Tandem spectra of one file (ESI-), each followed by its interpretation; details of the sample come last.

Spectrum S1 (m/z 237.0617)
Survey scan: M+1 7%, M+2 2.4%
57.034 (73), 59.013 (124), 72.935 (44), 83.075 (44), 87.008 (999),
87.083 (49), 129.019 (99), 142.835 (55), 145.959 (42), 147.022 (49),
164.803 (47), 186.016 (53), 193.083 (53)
C8H13O8-; most likely C8H14O8 as [M-H]-. No structure assigned. Estimated probability 0.91. RT 5.2 min. Energy setting: 35.
Peaks:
- 57.034 C3H5O-
- 59.013 C2H3O2-
- 87.008 C3H3O3-
- 129.019 C5H5O4-
Candidates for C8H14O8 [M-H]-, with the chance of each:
- O=C(O)C(=O)CC(O)C(O)C(O)C(O)CO, p=52%
- 3-Deoxy-manno-oct-2-ulosonic acid, O=C(O)C1(O)CC(O)C(O)C(C(O)CO)O1, p=26%
- other, p=22%

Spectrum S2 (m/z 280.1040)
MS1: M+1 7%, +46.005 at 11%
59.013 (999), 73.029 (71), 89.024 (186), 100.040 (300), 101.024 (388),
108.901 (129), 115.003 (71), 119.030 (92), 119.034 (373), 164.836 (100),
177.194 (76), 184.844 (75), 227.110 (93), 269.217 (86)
Composition C10H18NO8-; not identified further. Estimated probability 1.00. RT 5.2 min. Energy setting: 35.
Peaks:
- 59.013 C2H3O2-
- 73.029 C3H5O2-
- 89.024 C3H5O3-
- 100.040 C4H6NO2-
- 101.024 C4H5O3-
- 115.003 C4H3O4-
- 119.034 C4H7O4-

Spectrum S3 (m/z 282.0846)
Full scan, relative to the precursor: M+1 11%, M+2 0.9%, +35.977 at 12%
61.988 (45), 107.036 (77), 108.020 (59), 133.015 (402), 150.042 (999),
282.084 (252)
[M-H]- of Guanosine (C10H13N5O5); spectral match. Nc1nc(=O)c2ncn(C3OC(CO)C(O)C3O)c2[nH]1. Compound class: Nucleosides, nucleotides, and analogues / Purine nucleosides. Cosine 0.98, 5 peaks. RT 5.2 min. Energy setting: 35.
Peaks:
- 107.036 C4H3N4-
- 108.020 C4H2N3O-
- 150.042 C5H4N5O- from *n1cnc2c(=O)nc(N)[nH]c21
- 282.084 C10H12N5O5- precursor

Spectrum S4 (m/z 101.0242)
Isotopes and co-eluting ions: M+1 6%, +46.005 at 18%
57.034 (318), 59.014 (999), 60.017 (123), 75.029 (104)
Composition C4H5O3-; not identified further. Estimated probability 1.00. RT 5.2 min. Energy setting: 35.
Peaks:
- 57.034 C3H5O- (CO2 lost)
- 59.014 C2H3O2- (C2H2O lost)

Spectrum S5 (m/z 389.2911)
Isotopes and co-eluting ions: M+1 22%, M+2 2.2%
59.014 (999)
Composition C21H41O6-; not identified further. Estimated probability 0.96. RT 5.2 min. Energy setting: 35.
Peaks:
- 59.014 C2H3O2-

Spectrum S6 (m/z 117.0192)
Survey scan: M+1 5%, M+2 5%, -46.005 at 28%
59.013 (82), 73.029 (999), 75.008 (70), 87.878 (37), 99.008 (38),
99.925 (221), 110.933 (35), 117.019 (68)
Composition C4H5O4-; not identified further. Estimated probability 1.00. RT 5.2 min. Energy setting: 35.
Peaks:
- 59.013 C2H3O2- (C2H2O2 lost)
- 73.029 C3H5O2- (CO2 lost)
- 75.008 C2H3O3- (C2H2O lost)
- 117.019 C4H5O4- precursor

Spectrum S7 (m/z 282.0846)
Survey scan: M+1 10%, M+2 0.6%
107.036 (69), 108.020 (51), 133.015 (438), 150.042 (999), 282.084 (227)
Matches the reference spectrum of Guanosine. Formula C10H13N5O5, ion [M-H]-, structure Nc1nc(=O)c2ncn(C3OC(CO)C(O)C3O)c2[nH]1. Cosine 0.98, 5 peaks. RT 5.3 min. Energy setting: 35.
Peaks:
- 107.036 C4H3N4-
- 108.020 C4H2N3O-
- 150.042 C5H4N5O- from *n1cnc2c(=O)nc(N)[nH]c21
- 282.084 C10H12N5O5- precursor

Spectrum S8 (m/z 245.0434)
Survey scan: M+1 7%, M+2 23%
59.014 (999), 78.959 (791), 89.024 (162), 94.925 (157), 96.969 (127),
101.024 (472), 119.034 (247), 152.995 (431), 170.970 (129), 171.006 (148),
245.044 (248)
Composition C6H14O8P-; not identified further. Likely class: Organic phosphoric acids and derivatives. Estimated probability 0.97. RT 5.4 min. Energy setting: 35.
Peaks:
- 59.014 C2H3O2-
- 78.959 O3P-
- 89.024 C3H5O3-
- 96.969 H2O4P-
- 101.024 C4H5O3-
- 119.034 C4H7O4-
- 152.995 C3H6O5P- (C3H8O3 lost)
- 170.970 C2H4O7P- (C4H10O lost)
- 171.006 C3H8O6P- (C3H6O2 lost)
- 245.044 C6H14O8P- precursor

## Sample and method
Species: Vibrio cholerae
Acquired on: Thermo Fusion Orbitrap
Study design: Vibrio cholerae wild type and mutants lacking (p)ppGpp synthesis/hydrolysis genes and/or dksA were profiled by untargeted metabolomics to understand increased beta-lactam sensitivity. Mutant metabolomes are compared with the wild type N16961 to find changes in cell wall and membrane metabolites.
Strain: N16961 background
Method: hilic neg
Material: bacterial cells
Sample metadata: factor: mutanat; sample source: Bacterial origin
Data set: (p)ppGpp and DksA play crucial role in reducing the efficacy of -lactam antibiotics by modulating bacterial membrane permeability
